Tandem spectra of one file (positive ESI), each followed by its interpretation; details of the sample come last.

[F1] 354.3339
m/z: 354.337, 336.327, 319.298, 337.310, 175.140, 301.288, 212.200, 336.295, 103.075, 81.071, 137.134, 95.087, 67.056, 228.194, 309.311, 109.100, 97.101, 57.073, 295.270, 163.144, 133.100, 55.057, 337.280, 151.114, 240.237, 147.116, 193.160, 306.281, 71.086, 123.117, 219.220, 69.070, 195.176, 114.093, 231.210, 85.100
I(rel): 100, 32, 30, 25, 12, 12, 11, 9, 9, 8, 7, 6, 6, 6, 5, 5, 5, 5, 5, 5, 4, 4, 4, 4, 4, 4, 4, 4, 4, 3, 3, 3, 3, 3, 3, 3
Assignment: The ion is C22H44NO2+. Confidence 1.00. Retention time: 2.7 min.
Peaks: 354.337 precursor; 337.310 C22H41O2+ (loss of NH3); 336.327 C22H42NO+ (loss of H2O); 319.298 C22H39O+ (loss of H2O + NH3); 306.281 C20H36NO+ (loss of C2H8O); 301.288 C22H37+ (loss of 2 H2O + NH3); 212.200 C13H26NO+ (loss of C9H18O); 195.176 C13H23O+ (loss of C9H21NO); 147.116 C11H15+; 137.134 C10H17+; 123.117 C9H15+; 103.075 C5H11O2+; 97.101 C7H13+; 71.086 C5H11+; 69.070 C5H9+

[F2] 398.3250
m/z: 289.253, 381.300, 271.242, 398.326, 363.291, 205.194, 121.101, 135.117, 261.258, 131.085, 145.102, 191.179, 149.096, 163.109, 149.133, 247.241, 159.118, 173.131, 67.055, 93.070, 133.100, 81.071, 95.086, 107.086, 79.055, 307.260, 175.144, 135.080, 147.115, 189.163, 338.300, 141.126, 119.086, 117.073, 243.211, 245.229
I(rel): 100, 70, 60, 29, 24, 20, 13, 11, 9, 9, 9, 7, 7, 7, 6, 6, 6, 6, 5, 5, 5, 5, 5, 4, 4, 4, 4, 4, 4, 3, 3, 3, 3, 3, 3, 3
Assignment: The ion is C23H44NO4+. Class: Glycerolipids. Confidence 1.00. Retention time: 2.8 min.
Peaks: 398.326 precursor; 381.300 C23H41O4+ (loss of NH3); 363.291 C23H39O3+ (loss of H2O + NH3); 289.253 C20H33O+ (loss of C3H11NO3); 271.242 C20H31+ (loss of C3H13NO4); 261.258 C19H33+ (loss of C4H11NO4); 247.241 C18H31+ (loss of C5H13NO4); 191.179 C14H23+; 159.118 C12H15+; 149.133 C11H17+; 149.096 C10H13O+; 145.102 C11H13+; 135.117 C10H15+; 133.100 C10H13+; 121.101 C9H13+; 107.086 C8H11+; 95.086 C7H11+; 93.070 C7H9+; 81.071 C6H9+; 79.055 C6H7+

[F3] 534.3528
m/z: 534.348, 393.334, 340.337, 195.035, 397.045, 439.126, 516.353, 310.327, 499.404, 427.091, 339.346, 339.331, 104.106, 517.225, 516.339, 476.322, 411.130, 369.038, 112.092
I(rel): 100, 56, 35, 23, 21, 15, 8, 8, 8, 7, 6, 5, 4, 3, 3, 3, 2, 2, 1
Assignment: Level 3: LPE 22:2 | C27H52NO7P | [M+H]+. Retention time: 3.1 min.
Peaks: 393.334 C25H45O3+ (loss of C2H8NO4P)

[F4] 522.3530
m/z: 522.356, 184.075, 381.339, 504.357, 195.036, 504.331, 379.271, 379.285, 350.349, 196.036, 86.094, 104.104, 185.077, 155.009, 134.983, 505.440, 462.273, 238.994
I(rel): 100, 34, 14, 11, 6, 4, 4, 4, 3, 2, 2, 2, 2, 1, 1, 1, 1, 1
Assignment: The ion is C26H53NO7P+. Class: Glycerophospholipids. Confidence 0.98. Retention time: 3.1 min.
Peaks: 522.356 precursor; 381.339 C24H45O3+ (loss of C2H8NO4P); 379.285 C23H39O4+ (loss of C3H14NO3P); 196.036 C5H11NO5P+; 184.075 C12H10NO+

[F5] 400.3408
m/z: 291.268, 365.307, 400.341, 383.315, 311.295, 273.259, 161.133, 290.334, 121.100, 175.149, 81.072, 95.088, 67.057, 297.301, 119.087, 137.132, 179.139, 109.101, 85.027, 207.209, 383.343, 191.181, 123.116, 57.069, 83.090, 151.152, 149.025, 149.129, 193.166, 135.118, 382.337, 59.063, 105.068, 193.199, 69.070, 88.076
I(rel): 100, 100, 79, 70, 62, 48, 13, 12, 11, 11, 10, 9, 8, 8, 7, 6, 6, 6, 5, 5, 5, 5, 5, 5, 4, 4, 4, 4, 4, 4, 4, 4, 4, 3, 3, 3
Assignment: The ion is C23H46NO4+. Confidence 1.00. Retention time: 3.2 min.
Peaks: 400.341 precursor; 383.315 C23H43O4+ (loss of NH3); 365.307 C23H41O3+ (loss of H2O + NH3); 311.295 C20H39O2+ (loss of C3H7NO2); 291.268 C20H35O+ (loss of C3H11NO3); 273.259 C20H33+ (loss of C3H13NO4); 175.149 C13H19+; 161.133 C12H17+; 137.132 C10H17+; 123.116 C9H15+; 109.101 C8H13+

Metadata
Organism or sample type: Homo sapiens
Sample metadata: strain: HepG2; method: positive mode QTOF; material: cultured liver cells
Project: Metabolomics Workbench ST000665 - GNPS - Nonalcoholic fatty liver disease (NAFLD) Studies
Tags: Metabolomics Workbench, ST000665, MS analysis
Repository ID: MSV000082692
